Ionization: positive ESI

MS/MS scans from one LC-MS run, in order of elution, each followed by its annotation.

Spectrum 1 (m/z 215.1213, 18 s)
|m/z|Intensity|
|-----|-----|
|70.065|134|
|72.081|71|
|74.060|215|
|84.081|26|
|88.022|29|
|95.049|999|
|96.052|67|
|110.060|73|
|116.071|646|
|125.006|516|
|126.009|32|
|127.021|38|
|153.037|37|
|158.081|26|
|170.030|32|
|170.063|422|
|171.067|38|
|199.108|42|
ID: Ion C10H19N2OS+, likely [M+H]+ of C10H18N2OS; structure open. Confidence 0.98.
Candidates for C10H18N2OS [M+H]+, with the chance of each: CN(C)Cc1ccc(CSCCN)o1, p=0.49; other, p=0.51
Annotated peaks: 70.065 C4H8N+ loss of C6H11NOS; 72.081 C4H10N+ loss of C6H9NOS; 74.060 C3H8NO+ loss of C7H11NS; 95.049 C6H7O+ loss of C4H12N2S; 110.060 C6H8NO+ loss of C4H11NS; 170.063 C8H12NOS+ loss of C2H7N

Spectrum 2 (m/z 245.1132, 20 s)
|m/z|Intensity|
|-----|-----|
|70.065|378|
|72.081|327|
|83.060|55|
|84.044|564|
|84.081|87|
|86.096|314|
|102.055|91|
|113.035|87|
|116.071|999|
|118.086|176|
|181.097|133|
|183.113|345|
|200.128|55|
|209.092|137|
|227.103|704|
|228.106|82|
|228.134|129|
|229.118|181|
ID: Ion formula C10H17N2O5+; adduct and structure open. Confidence 1.00.
Annotated peaks: 70.065 C4H8N+ loss of C6H9NO5; 72.081 C4H10N+ loss of C6H7NO5; 83.060 C4H7N2+ loss of C6H10O5; 84.044 C4H6NO+ loss of C6H11NO4; 84.081 C5H10N+ loss of C5H7NO5; 86.096 C5H12N+ loss of C5H5NO5; 102.055 C4H8NO2+ loss of C6H9NO3; 113.035 C4H5N2O2+ loss of C6H12O3; 116.071 C5H10NO2+ loss of C5H7NO3; 118.086 C5H12NO2+ loss of C5H5NO3; 181.097 C9H13N2O2+ loss of CH2O2 + H2O; 183.113 C9H15N2O2+ loss of CH2O3; 209.092 C10H13N2O3+ loss of 2 H2O; 227.103 C10H15N2O4+ loss of H2O

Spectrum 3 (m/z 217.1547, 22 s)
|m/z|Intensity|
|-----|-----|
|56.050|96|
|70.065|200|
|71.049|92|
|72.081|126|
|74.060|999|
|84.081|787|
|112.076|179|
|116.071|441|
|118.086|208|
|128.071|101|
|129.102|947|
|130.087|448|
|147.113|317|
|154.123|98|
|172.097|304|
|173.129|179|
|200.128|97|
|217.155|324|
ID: Ion C10H21N2O3+, likely [M+H]+ of C10H20N2O3; structure open. Confidence 0.94.
Candidates for C10H20N2O3 [M+H]+, with the chance of each: Lys-C4:0, CCCC(=O)NC(CCCCN)C(=O)O, p=0.30; Ornithine-C5:0, CCCCC(=O)NC(CCCN)C(=O)O, p=0.03; other, p=0.67
Annotated peaks: 56.050 C3H6N+ loss of C7H15NO3; 70.065 C4H8N+ loss of C6H13NO3; 71.049 C4H7O+ loss of C6H14N2O2; 72.081 C4H10N+ loss of C6H11NO3; 74.060 C3H8NO+ loss of C7H13NO2; 84.081 C5H10N+ loss of C5H11NO3; 112.076 C6H10NO+ loss of C4H11NO2; 116.071 C5H10NO2+ loss of C5H11NO; 118.086 C5H12NO2+ loss of C5H9NO; 128.071 C6H10NO2+ loss of C4H11NO; 129.102 C6H13N2O+ loss of C4H8O2; 130.087 C6H12NO2+ loss of C4H9NO; 147.113 C6H15N2O2+ loss of C4H6O; 154.123 C9H16NO+ loss of CH5NO2; 172.097 C8H14NO3+ loss of C2H7N; 173.129 C8H17N2O2+ loss of C2H4O; 200.128 C10H18NO3+ loss of NH3; 217.155 C10H21N2O3+ precursor

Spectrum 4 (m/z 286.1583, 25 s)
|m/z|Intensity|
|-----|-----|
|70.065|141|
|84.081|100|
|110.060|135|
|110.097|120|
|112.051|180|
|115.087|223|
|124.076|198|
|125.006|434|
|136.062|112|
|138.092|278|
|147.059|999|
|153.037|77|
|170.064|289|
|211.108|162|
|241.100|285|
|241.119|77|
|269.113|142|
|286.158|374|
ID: Ion C13H24N3O2S+, likely [M+H]+ of C13H23N3O2S; structure open. Confidence 0.92.
Candidates for C13H23N3O2S [M+H]+, with the chance of each: CNC(C=O)NCCSCc1ccc(CN(C)C)o1, p=0.08; CN(C)Cc1ccc(CSCCNC(=O)N(C)C)o1 (in silico), p=0.06; other, p=0.86
Annotated peaks: 70.065 C4H8N+; 84.081 C5H10N+; 110.060 C6H8NO+ loss of C7H16N2OS; 110.097 C7H12N+ loss of C6H12N2O2S; 112.051 C4H6N3O+ loss of C9H18OS; 115.087 C5H11N2O+ loss of C8H13NOS; 124.076 C7H10NO+ loss of C6H14N2OS; 125.006 C6H5OS+ loss of C7H19N3O; 136.062 C7H8N2O+•; 138.092 C8H12NO+ loss of C5H12N2OS; 147.059 C5H11N2OS+ loss of C8H13NO; 153.037 C8H9OS+ loss of C5H15N3O; 170.064 C8H12NOS+ loss of C5H12N2O; 241.100 C11H17N2O2S+ loss of C2H7N; 286.158 C13H24N3O2S+ precursor

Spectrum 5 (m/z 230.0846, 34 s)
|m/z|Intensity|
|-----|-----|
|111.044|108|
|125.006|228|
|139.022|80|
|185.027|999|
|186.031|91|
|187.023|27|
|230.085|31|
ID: Ion formula probably C10H16NO3S+. Confidence 0.55.
Annotated peaks: 111.044 C6H7O2+ loss of C4H9NOS; 125.006 C6H5OS+ loss of C4H11NO2; 139.022 C7H7OS+ loss of C3H9NO2; 185.027 C8H9O3S+ loss of C2H7N; 230.085 C10H16NO3S+ precursor

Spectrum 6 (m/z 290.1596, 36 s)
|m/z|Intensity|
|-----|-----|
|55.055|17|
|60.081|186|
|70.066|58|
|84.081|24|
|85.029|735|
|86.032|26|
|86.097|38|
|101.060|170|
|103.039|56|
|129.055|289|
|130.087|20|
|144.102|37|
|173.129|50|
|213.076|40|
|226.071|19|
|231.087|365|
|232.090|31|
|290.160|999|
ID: Level 3: CAR 6:1;O2 | C13H23NO6 | [M+H]+.
Annotated peaks: 60.081 C3H10N+; 70.066 C4H8N+; 85.029 C4H5O2+; 86.097 C5H12N+; 101.060 C5H9O2+ loss of C8H15NO4; 103.039 C4H7O3+ loss of C9H17NO3; 129.055 C6H9O3+ loss of C7H15NO3; 144.102 C7H14NO2+ loss of C6H10O4; 213.076 C10H13O5+ loss of C3H11NO; 231.087 C10H15O6+ loss of C3H9N; 290.160 C13H24NO6+ precursor

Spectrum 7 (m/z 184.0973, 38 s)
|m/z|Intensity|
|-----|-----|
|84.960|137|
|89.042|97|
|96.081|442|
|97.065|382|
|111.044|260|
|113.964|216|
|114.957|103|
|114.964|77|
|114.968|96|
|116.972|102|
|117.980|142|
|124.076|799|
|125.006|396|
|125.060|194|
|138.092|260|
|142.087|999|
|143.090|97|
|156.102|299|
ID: Ion formula C9H14NO3+; adduct and structure open. Confidence 0.99.
Annotated peaks: 96.081 C6H10N+ loss of C3H4O3; 97.065 C6H9O+ loss of C3H5NO2; 111.044 C6H7O2+ loss of C3H7NO; 124.076 C7H10NO+ loss of C2H4O2; 125.060 C7H9O2+ loss of C2H5NO; 138.092 C8H12NO+ loss of CH2O2; 142.087 C7H12NO2+ loss of C2H2O; 156.102 C8H14NO2+ loss of CO

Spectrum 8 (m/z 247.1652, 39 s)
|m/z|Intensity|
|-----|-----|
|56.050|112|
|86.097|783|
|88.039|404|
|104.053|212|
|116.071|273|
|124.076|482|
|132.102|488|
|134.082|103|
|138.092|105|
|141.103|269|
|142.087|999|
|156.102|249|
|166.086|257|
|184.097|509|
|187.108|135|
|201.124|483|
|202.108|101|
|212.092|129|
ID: Ion formula probably C11H23N2O4+. Confidence 0.78.
Annotated peaks: 56.050 C3H6N+ loss of C8H17NO4; 86.097 C5H12N+ loss of C6H11NO4; 88.039 C3H6NO2+ loss of C8H17NO2; 116.071 C5H10NO2+ loss of C6H13NO2; 124.076 C7H10NO+ loss of C4H13NO3; 132.102 C6H14NO2+ loss of C5H9NO2; 134.082 C5H12NO3+ loss of C6H11NO; 138.092 C8H12NO+ loss of C3H11NO3; 141.103 C7H13N2O+ loss of C4H10O3; 142.087 C7H12NO2+ loss of C4H11NO2; 156.102 C8H14NO2+ loss of C3H9NO2; 166.086 C9H12NO2+ loss of C2H11NO2; 184.097 C9H14NO3+ loss of C2H9NO; 187.108 C8H15N2O3+ loss of C3H8O; 201.124 C9H17N2O3+ loss of C2H6O; 202.108 C9H16NO4+ loss of C2H7N

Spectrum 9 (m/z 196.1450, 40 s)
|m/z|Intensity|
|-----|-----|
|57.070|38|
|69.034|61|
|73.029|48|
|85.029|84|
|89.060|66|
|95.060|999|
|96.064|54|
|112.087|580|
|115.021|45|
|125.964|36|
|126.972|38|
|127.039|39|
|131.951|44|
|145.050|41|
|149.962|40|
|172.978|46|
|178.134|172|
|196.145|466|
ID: Ion C10H18N3O+, likely [M+H]+ of C10H17N3O; structure open. Confidence 0.95.
Annotated peaks: 69.034 C4H5O+ loss of C6H13N3; 95.060 C5H7N2+ loss of C5H11NO; 112.087 C5H10N3+ loss of C5H8O; 178.134 C10H16N3+ loss of H2O; 196.145 C10H18N3O+ precursor

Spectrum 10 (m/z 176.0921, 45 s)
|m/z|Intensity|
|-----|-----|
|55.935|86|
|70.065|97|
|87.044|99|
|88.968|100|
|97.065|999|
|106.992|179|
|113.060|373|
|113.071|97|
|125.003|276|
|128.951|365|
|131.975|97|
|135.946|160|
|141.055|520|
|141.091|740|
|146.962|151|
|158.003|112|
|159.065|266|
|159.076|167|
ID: Ion formula C7H14NO4+; adduct and structure open. Confidence 0.95.
Annotated peaks: 87.044 C4H7O2+ loss of C3H7NO2; 97.065 C6H9O+ loss of CH5NO3; 113.060 C6H9O2+ loss of CH5NO2; 141.055 C7H9O3+ loss of H2O + NH3; 159.065 C7H11O4+ loss of NH3

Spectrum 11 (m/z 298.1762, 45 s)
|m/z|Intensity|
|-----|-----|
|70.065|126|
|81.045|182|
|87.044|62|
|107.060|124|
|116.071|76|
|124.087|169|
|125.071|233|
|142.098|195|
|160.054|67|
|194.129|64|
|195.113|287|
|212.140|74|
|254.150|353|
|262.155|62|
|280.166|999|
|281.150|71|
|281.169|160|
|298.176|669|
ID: Ion C14H24N3O4+, likely [M+H]+ of C14H23N3O4; structure open. Confidence 0.79.
Annotated peaks: 70.065 C4H8N+; 81.045 C4H5N2+; 87.044 C4H7O2+; 107.060 C6H7N2+ loss of C8H17NO4; 116.071 C5H10NO2+ loss of C9H14N2O2; 124.087 C6H10N3+ loss of C8H14O4; 125.071 C6H9N2O+ loss of C8H15NO3; 142.098 C6H12N3O+ loss of C8H12O3; 194.129 C10H16N3O+ loss of C4H8O3; 195.113 C10H15N2O2+ loss of C4H9NO2; 212.140 C10H18N3O2+ loss of C4H6O2; 254.150 C12H20N3O3+ loss of C2H4O; 262.155 C14H20N3O2+ loss of 2 H2O; 280.166 C14H22N3O3+ loss of H2O; 281.150 C14H21N2O4+ loss of NH3; 298.176 C14H24N3O4+ precursor

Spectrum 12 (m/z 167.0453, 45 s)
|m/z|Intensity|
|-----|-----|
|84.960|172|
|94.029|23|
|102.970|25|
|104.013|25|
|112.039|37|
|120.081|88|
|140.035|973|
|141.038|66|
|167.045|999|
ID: Ion C7H7N2O3+, likely [M+H]+ of C7H6N2O3; structure open. Confidence 0.98.
Candidates for C7H6N2O3 [M+H]+, with the chance of each: 6-carbamoylpyridine-2-carboxylic acid, NC(=O)c1cccc(C(=O)O)n1, p=0.12; 2-carbamoylpyridine-4-carboxylic acid, NC(=O)c1cc(C(=O)O)ccn1, p=0.08; other, p=0.80
Annotated peaks: 140.035 C6H6NO3+ loss of HCN; 167.045 C7H7N2O3+ precursor

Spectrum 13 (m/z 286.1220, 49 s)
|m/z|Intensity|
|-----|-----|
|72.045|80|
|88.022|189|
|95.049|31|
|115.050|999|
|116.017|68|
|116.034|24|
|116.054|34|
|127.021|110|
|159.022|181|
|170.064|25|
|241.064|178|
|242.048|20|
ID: Ion formula probably C12H20N3O3S+. Confidence 0.52.
Annotated peaks: 72.045 C3H6NO+; 88.022 C3H6NS+ loss of C9H14N2O3; 115.050 C4H7N2O2+ loss of C8H13NOS; 116.017 C4H6NOS+ loss of C8H14N2O2; 127.021 C6H7OS+ loss of C6H13N3O2; 159.022 C5H7N2O2S+ loss of C7H13NO; 241.064 C10H13N2O3S+ loss of C2H7N

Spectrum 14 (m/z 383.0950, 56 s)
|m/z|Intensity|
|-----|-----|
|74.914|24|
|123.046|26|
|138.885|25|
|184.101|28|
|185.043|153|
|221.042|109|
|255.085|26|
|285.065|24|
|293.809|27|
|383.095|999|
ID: Ion formula C15H20NaO10+; adduct and structure open. Confidence 0.95.
Candidates for C15H20O10 [M+Na]+, with the chance of each: COc1cc(C(=O)OC2OC(CO)C(O)C(O)C2O)cc(O)c1OC, p=0.08; Glucosyringic acid, COc1cc(C(=O)O)cc(OC)c1OC1OC(CO)C(O)C(O)C1O, p=0.07; Benzoic acid + 1O, 2MeO, O-Hex, COc1cc(C(=O)OC2OC(CO)C(O)C(O)C2O)cc(OC)c1O, p=0.07; COc1cc(C(=O)OC2C(O)C(O)C(O)C(O)C2O)cc(OC)c1O, p=0.06; COc1cc(C(=O)O)c(OC)cc1OC1OC(CO)C(O)C(O)C1O (in silico), p=0.03; other, p=0.69
Annotated peaks: 185.043 C6H10NaO5+ loss of C9H10O5; 221.042 C9H10NaO5+ loss of C6H10O5; 255.085 C10H16NaO6+ loss of C5H4O4; 383.095 C15H20NaO10+ precursor

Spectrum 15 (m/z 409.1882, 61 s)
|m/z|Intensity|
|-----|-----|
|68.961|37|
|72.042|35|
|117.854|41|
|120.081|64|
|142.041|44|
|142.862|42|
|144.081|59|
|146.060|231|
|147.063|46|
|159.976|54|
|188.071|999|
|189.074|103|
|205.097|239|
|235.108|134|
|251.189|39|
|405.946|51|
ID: Ion formula C22H25N4O4+; adduct and structure open. Confidence 0.99.
Candidates for C11H12N2O2 [2M+H]+, with the chance of each: Tryptophan, NC(Cc1c[nH]c2ccccc12)C(=O)O, p=0.30; other, p=0.70
Annotated peaks: 120.081 C8H10N+; 144.081 C10H10N+; 146.060 C9H8NO+; 188.071 C11H10NO2+; 205.097 C11H13N2O2+; 235.108 C12H15N2O3+ loss of C10H10N2O

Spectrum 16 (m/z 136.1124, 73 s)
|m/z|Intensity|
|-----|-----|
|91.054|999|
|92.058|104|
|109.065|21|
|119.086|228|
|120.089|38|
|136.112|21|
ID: Ion formula C9H14N+; adduct and structure open. Class: Benzene and substituted derivatives. Confidence 1.00.
Annotated peaks: 91.054 C7H7+ loss of C2H7N; 119.086 C9H11+ loss of NH3; 136.112 C9H14N+ precursor

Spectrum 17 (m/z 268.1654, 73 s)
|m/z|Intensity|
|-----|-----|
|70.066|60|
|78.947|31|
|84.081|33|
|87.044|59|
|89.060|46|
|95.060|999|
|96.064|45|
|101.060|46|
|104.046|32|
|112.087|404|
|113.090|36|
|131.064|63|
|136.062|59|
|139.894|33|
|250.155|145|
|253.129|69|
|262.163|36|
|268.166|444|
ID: Ion C13H22N3O3+, likely [M+H]+ of C13H21N3O3; structure open. Confidence 0.95.
Candidates for C13H21N3O3 [M+H]+, with the chance of each: O=C(O)CCCCCCC(=O)NCCc1cnc[nH]1 (in silico), p=0.18; other, p=0.82
Annotated peaks: 70.066 C4H8N+ loss of C9H14N2O3; 87.044 C4H7O2+ loss of C9H15N3O; 95.060 C5H7N2+ loss of C8H15NO3; 101.060 C5H9O2+ loss of C8H13N3O; 112.087 C5H10N3+ loss of C8H12O3; 250.155 C13H20N3O2+ loss of H2O; 268.166 C13H22N3O3+ precursor

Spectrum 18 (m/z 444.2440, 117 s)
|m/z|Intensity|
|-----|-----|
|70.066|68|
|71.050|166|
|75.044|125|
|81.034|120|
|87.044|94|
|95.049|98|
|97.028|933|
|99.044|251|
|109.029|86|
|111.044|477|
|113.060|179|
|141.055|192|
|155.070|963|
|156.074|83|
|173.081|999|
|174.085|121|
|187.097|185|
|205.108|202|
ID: Ion C18H38NO11+, likely [M+NH4]+ of C18H34O11; structure open. Class: Organooxygen compounds. Confidence 0.94.
Candidates for C18H34O11 [M+NH4]+, with the chance of each: COCC1OC(OC2C(COC)OC(O)C(OC)C2OC)C(OC)C(OC)C1O, p=0.27; COCC1OC(OC2C(CO)OC(O)C(OC)C2OC)C(OC)C(OC)C1OC, p=0.06; other, p=0.67
Annotated peaks: 71.050 C4H7O+; 75.044 C3H7O2+; 81.034 C5H5O+; 87.044 C4H7O2+; 95.049 C6H7O+; 97.028 C5H5O2+; 99.044 C5H7O2+; 109.029 C6H5O2+; 111.044 C6H7O2+; 113.060 C6H9O2+; 141.055 C7H9O3+; 155.070 C8H11O3+; 173.081 C8H13O4+; 187.097 C9H15O4+; 205.108 C9H17O5+

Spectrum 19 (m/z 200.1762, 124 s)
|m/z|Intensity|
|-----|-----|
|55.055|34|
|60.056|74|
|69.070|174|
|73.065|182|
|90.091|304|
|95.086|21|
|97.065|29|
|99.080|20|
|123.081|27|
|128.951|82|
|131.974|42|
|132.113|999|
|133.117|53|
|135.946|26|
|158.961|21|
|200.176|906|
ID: Ion C10H22N3O+, likely [M+H]+ of C10H21N3O; structure open. Class: Organonitrogen compounds. Confidence 0.95.
Candidates for C10H21N3O [M+H]+, with the chance of each: CC(C)=CCNC(=N)NCCCCO (in silico), p=0.13; CC(C)=CCN(CCCCO)C(=N)N (in silico), p=0.03; other, p=0.84
Annotated peaks: 69.070 C5H9+ loss of C5H13N3O; 73.065 C4H9O+ loss of C6H13N3; 90.091 C4H12NO+ loss of C6H10N2; 132.113 C5H14N3O+ loss of C5H8; 200.176 C10H22N3O+ precursor

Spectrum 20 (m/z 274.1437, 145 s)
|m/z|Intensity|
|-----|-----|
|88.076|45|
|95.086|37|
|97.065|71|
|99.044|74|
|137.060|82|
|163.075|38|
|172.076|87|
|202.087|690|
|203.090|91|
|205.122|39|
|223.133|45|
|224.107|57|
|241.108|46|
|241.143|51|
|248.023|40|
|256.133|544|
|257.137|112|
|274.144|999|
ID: Ion formula C16H20NO3+; adduct and structure open. Confidence 0.99.
Candidates, with the chance of each: Edulinine, COc1c(CC(O)C(C)(C)O)c(=O)n(C)c2ccccc12 as [M+H-H2O]+, p=0.07; Orijanone, COc1c(CC(=O)C(C)C)c(=O)n(C)c2ccccc12 as [M+H]+, p=0.05; COc1c2c(nc3c(C)cccc13)OC(C(C)(C)O)C2 as [M+H]+ (in silico), p=0.03; other, p=0.85
Annotated peaks: 88.076 C4H10NO+ loss of C12H10O2; 95.086 C7H11+ loss of C9H9NO3; 97.065 C6H9O+ loss of C10H11NO2; 99.044 C5H7O2+ loss of C11H13NO; 137.060 C8H9O2+ loss of C8H11NO; 163.075 C10H11O2+ loss of C6H9NO; 172.076 C11H10NO+ loss of C5H10O2; 202.087 C12H12NO2+ loss of C4H8O; 205.122 C13H17O2+ loss of C3H3NO; 224.107 C15H14NO+ loss of CH6O2; 256.133 C16H18NO2+ loss of H2O; 274.144 C16H20NO3+ precursor

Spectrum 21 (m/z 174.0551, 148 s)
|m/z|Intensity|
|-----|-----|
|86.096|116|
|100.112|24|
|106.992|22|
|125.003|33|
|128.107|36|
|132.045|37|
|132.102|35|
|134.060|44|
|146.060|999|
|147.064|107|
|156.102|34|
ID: Ion formula C10H8NO2+; adduct and structure open. Confidence 0.99.
Candidates, with the chance of each: N-Phenylmaleimide, O=C1C=CC(=O)N1c1ccccc1 as [M+H]+, p=0.09; (2-oxo-2,3-dihydro-1H-indol-3-yl)acetic acid, O=C(O)CC1C(O)=Nc2ccccc21 as [M+H-H2O]+, p=0.06; other, p=0.85
Annotated peaks: 146.060 C9H8NO+ loss of CO

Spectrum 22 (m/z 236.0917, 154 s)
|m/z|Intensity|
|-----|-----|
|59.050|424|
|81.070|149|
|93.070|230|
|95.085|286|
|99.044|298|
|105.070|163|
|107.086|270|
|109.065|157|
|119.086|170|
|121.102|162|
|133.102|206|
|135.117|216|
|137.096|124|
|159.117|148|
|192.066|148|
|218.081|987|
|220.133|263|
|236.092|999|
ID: Ion C12H14NO4+, likely [M+H]+ of C12H13NO4; structure open. Confidence 0.82.
Annotated peaks: 59.050 C3H7O+ loss of C9H7NO3; 81.070 C6H9+ loss of C6H5NO4; 93.070 C7H9+ loss of C5H5NO4; 95.085 C7H11+ loss of C5H3NO4; 99.044 C5H7O2+ loss of C7H7NO2; 105.070 C8H9+ loss of C4H5NO4; 107.086 C8H11+ loss of C4H3NO4; 109.065 C7H9O+ loss of C5H5NO3; 119.086 C9H11+ loss of C3H3NO4; 121.102 C9H13+ loss of C3HNO4; 133.102 C10H13+ loss of C2HNO4; 137.096 C9H13O+ loss of C3HNO3; 192.066 C10H10NO3+ loss of C2H4O; 218.081 C12H12NO3+ loss of H2O; 236.092 C12H14NO4+ precursor

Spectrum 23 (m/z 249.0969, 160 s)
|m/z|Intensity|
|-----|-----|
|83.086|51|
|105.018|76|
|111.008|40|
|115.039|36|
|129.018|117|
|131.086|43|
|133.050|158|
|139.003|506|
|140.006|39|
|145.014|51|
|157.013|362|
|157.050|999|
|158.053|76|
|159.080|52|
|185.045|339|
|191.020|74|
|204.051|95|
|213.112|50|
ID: Ion C10H17O7+, likely [M+H]+ of C10H16O7; structure open. Confidence 0.97.
Candidates for C10H16O7 [M+H]+, with the chance of each: 5-ethoxy-3-ethoxycarbonyl-3-hydroxy-5-oxopentanoic acid, CCOC(=O)CC(O)(CC(=O)O)C(=O)OCC, p=0.30; CCOC(=O)CC(O)(CC(=O)OCC)C(=O)O, p=0.29; 2-ethoxy-2-(2-ethoxy-2-oxoethyl)butanedioic acid, CCOC(=O)CC(CC(=O)O)(OCC)C(=O)O, p=0.05; other, p=0.36
Annotated peaks: 83.086 C6H11+ loss of C4H6O7; 105.018 C3H5O4+ loss of C7H12O3; 129.018 C5H5O4+ loss of C5H12O3; 133.050 C5H9O4+ loss of C5H8O3; 145.014 C5H5O5+ loss of C5H12O2; 157.050 C7H9O4+ loss of C3H8O3; 185.045 C8H9O5+ loss of C2H8O2; 191.020 C6H7O7+ loss of C4H10

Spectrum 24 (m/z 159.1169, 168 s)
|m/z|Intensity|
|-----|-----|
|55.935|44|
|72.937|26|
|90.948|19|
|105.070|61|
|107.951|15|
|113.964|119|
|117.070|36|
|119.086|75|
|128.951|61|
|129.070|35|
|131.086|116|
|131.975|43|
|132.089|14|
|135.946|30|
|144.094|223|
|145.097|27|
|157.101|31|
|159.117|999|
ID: Ion formula C12H15+; adduct and structure open. May be an in-source fragment. Confidence 0.97.
Annotated peaks: 105.070 C8H9+ loss of C4H6; 117.070 C9H9+ loss of C3H6; 119.086 C9H11+ loss of C3H4; 129.070 C10H9+ loss of C2H6; 131.086 C10H11+ loss of C2H4; 144.094 C11H12+•; 159.117 C12H15+ precursor

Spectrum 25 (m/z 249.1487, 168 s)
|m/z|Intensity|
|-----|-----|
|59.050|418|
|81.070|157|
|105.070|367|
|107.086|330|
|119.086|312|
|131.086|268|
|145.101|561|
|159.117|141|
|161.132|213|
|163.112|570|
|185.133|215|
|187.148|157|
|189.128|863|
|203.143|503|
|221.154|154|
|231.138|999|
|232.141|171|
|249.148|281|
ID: Ion formula C15H21O3+; adduct and structure open. Confidence 1.00.
Annotated peaks: 59.050 C3H7O+ loss of C12H14O2; 81.070 C6H9+ loss of C9H12O3; 105.070 C8H9+ loss of C7H12O3; 107.086 C8H11+ loss of C7H10O3; 119.086 C9H11+ loss of C6H10O3; 131.086 C10H11+ loss of C5H10O3; 145.101 C11H13+ loss of C4H8O3; 159.117 C12H15+ loss of C3H6O3; 161.132 C12H17+ loss of C3H4O3; 163.112 C11H15O+ loss of C4H6O2; 185.133 C14H17+ loss of CH2O2 + H2O; 187.148 C14H19+ loss of CH2O3; 189.128 C13H17O+ loss of C2H4O2; 203.143 C14H19O+ loss of CH2O2; 221.154 C14H21O2+ loss of CO; 231.138 C15H19O2+ loss of H2O; 249.148 C15H21O3+ precursor

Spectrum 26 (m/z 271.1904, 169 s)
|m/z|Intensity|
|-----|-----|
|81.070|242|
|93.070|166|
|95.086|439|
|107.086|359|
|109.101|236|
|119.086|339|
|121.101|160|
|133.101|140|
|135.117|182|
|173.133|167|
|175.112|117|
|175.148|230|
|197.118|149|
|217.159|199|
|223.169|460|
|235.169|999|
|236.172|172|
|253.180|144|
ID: Ion C15H27O4+, likely [M+H]+ of C15H26O4; structure open. Confidence 0.89.
Candidates for C15H26O4 [M+H]+, with the chance of each: CC1CCC2C(C)(C)CC(C)(CO)C2(O)C1C(=O)O, p=0.05; CC1(CO)C(O)CCC2(C)C1CCCC21OCCO1, p=0.05; other, p=0.90
Annotated peaks: 81.070 C6H9+ loss of C9H18O4; 93.070 C7H9+ loss of C8H18O4; 95.086 C7H11+ loss of C8H16O4; 107.086 C8H11+ loss of C7H16O4; 109.101 C8H13+ loss of C7H14O4; 119.086 C9H11+ loss of C6H16O4; 121.101 C9H13+ loss of C6H14O4; 133.101 C10H13+ loss of C5H14O4; 135.117 C10H15+ loss of C5H12O4; 173.133 C13H17+ loss of C2H10O4; 175.112 C12H15O+ loss of C3H12O3; 175.148 C13H19+ loss of C2H8O4; 197.118 C11H17O3+ loss of C4H10O; 217.159 C15H21O+ loss of 3 H2O; 223.169 C14H23O2+ loss of CH4O2; 235.169 C15H23O2+ loss of 2 H2O; 253.180 C15H25O3+ loss of H2O

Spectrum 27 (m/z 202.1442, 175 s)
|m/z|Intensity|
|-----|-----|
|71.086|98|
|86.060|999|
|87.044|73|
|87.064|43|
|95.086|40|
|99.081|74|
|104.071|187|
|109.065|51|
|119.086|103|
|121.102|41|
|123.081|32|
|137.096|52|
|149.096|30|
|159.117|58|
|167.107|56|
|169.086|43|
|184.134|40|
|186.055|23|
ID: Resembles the [M+H]+ spectrum of GABA-C5:0 (CCCCC(=O)NCCCC(=O)O, m/z 188.1281); the precursor differs by +CH2. So [M+H]+ of C10H19NO3. The link is tentative.
Annotated peaks: 71.086 C5H11+ loss of C5H9NO3; 86.060 C4H8NO+ loss of C6H12O2; 87.044 C4H7O2+ loss of C6H13NO; 99.081 C6H11O+ loss of C4H9NO2; 104.071 C4H10NO2+ loss of C6H10O; 167.107 C10H15O2+ loss of H2O + NH3; 184.134 C10H18NO2+ loss of H2O

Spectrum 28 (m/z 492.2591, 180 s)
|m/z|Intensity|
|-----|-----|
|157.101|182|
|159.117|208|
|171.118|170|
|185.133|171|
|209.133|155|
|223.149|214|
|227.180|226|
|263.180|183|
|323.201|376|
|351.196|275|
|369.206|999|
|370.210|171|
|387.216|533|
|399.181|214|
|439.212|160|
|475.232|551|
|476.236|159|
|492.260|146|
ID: Ion C26H38NO8+, likely [M+NH4]+ of C26H34O8; structure open. Confidence 0.95.
Annotated peaks: 157.101 C12H13+; 159.117 C12H15+; 171.118 C13H15+; 185.133 C14H17+; 209.133 C16H17+; 223.149 C17H19+; 227.180 C17H23+; 263.180 C20H23+; 323.201 C22H27O2+ loss of C4H11NO6; 351.196 C23H27O3+ loss of C3H11NO5; 369.206 C23H29O4+ loss of C3H9NO4; 387.216 C23H31O5+ loss of C3H7NO3; 399.181 C23H27O6+ loss of C3H11NO2; 439.212 C26H31O6+ loss of 2 H2O + NH3; 475.232 C26H35O8+ loss of NH3; 492.260 C26H38NO8+ precursor

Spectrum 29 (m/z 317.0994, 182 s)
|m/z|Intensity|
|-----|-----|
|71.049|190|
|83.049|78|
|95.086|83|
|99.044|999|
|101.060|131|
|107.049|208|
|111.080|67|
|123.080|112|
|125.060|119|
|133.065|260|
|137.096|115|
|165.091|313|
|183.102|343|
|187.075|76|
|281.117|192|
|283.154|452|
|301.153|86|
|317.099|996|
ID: Ion formula C15H18NaO6+; adduct and structure open. Another ion of the same compound would help confirm this. Confidence 0.90.
Annotated peaks: 71.049 C4H7O+; 83.049 C5H7O+; 95.086 C7H11+; 99.044 C5H7O2+; 101.060 C5H9O2+; 107.049 C7H7O+; 111.080 C7H11O+; 123.080 C8H11O+ loss of C7H7NaO5; 125.060 C7H9O2+ loss of C8H9NaO4; 133.065 C9H9O+ loss of C6H9NaO5; 137.096 C9H13O+ loss of C6H5NaO5; 165.091 C10H13O2+ loss of C5H5NaO4; 183.102 C10H15O3+ loss of C5H3NaO3; 187.075 C12H11O2+ loss of C3H7NaO4; 317.099 C15H18NaO6+ precursor
